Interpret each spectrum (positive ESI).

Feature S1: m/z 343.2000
60.0450 [5] = C2H6NO+; 70.0656 [100] = C4H8N+; 72.0812 [20] = C4H10N+; 74.0604 [7] = C3H8NO+; 84.0447 [10] = C4H6NO+; 84.0811 [33] = C5H10N+; 86.0967 [38] = C5H12N+; 102.0550 [6]; 110.0715 [35] = C5H8N3+; 116.0709 [10]; 129.1025 [27]; 141.1026 [10] = C7H13N2O+; 156.0770 [8]; 169.0974 [9]; 183.1495 [10] = C10H19N2O+; 187.1081 [7]; 213.0876 [12]; 215.1395 [7]; 226.1195 [6]; 228.1351 [6]; 230.1140 [9]; 343.2017 [13] = C16H23N8O+ precursor
Annotation: Ion formula C16H23N8O+; adduct and structure open. May be an in-source fragment. Retention 0.5 min.

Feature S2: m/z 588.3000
70.0656 [72] = C4H8N+; 72.0813 [48] = C4H10N+; 84.0447 [57] = C4H6NO+; 84.0811 [89] = C5H10N+; 86.0967 [96] = C5H12N+; 101.0712 [89] = C4H9N2O+; 102.0552 [21] = C4H8NO2+; 110.0716 [31] = C5H8N3+; 129.0661 [32] = C5H9N2O2+; 129.1025 [100]; 136.0621 [26] = C5H6N5+; 147.0767 [20] = C5H11N2O3+; 196.1452 [57] = C10H18N3O+; 197.1290 [40] = C10H17N2O2+; 201.0878 [27] = C8H13N2O4+; 212.1035 [19] = C9H14N3O3+; 214.1561 [20] = C10H20N3O2+; 224.1403 [20] = C11H18N3O2+; 241.0817 [35] = C10H13N2O5+; 242.1509 [21] = C11H20N3O3+; 329.1457 [38]; 353.1830 [30] = C16H25N4O5+
Annotation: C24H42N7O10+; most likely C24H41N7O10 as [M+H]+. No structure assigned. Likely class: Polypeptides. Retention 0.5 min.

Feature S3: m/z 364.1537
56.0501 [8] = C3H6N+; 60.0449 [5] = C2H6NO+; 70.0656 [37] = C4H8N+; 72.0813 [95] = C4H10N+; 73.0848 [5]; 84.0448 [22] = C4H6NO+; 84.0812 [30] = C5H10N+; 86.0967 [100] = C5H12N+; 88.0396 [5] = C3H6NO2+; 102.0554 [6] = C4H8NO2+; 104.0531 [7] = C4H10NS+; 110.0718 [33] = C5H8N3+; 120.0810 [27] = C8H10N+; 122.0275 [4] = C3H8NO2S+; 129.1024 [18]; 133.0315 [4] = C5H9O2S+; 150.0588 [8] = C5H12NO2S+; 169.0979 [6] = C8H13N2O2+; 169.1339 [8] = C9H17N2O+; 197.1288 [5] = C10H17N2O2+; 243.1352 [5] = C11H19N2O4+; 345.9779 [4]
Annotation: C14H26N3O6S+; most likely C14H25N3O6S as [M+H]+. No structure assigned. Retention 0.9 min.

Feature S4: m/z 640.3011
70.0656 [76] = C4H8N+; 72.0812 [30] = C4H10N+; 84.0446 [24] = C4H6NO+; 84.0810 [30] = C5H10N+; 86.0966 [100] = C5H12N+; 101.0712 [12] = C4H9N2O+; 102.0552 [12] = C4H8NO2+; 104.0531 [13] = C4H10NS+; 110.0714 [15] = C5H8N3+; 120.0810 [67] = C8H10N+; 129.1025 [34]; 136.0761 [12] = C8H10NO+; 169.1339 [48] = C9H17N2O+; 186.0911 [8] = C12H12NO+; 187.1445 [10] = C9H19N2O2+; 213.0871 [16] = C9H13N2O4+; 215.1395 [21] = C10H19N2O3+; 217.1376 [40] = C10H21N2OS+; 231.0968 [11] = C7H13N5O4+•; 245.1327 [26]; 249.1253 [21]; 277.1177 [28] = C12H15N5O3+•
Annotation: Ion formula C29H46N5O9S+; adduct and structure open. Retention 3.0 min.

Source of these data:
Sample origin: Mus musculus
MS platform: Q Exactive
Preparation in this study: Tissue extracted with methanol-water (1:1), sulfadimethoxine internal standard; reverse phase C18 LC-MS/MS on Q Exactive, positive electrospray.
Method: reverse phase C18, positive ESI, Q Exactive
Extract: methanol-water (1:1)
Title: ABX 3D Mouse Plates 1-16
Keywords: 3DMouse
MassIVE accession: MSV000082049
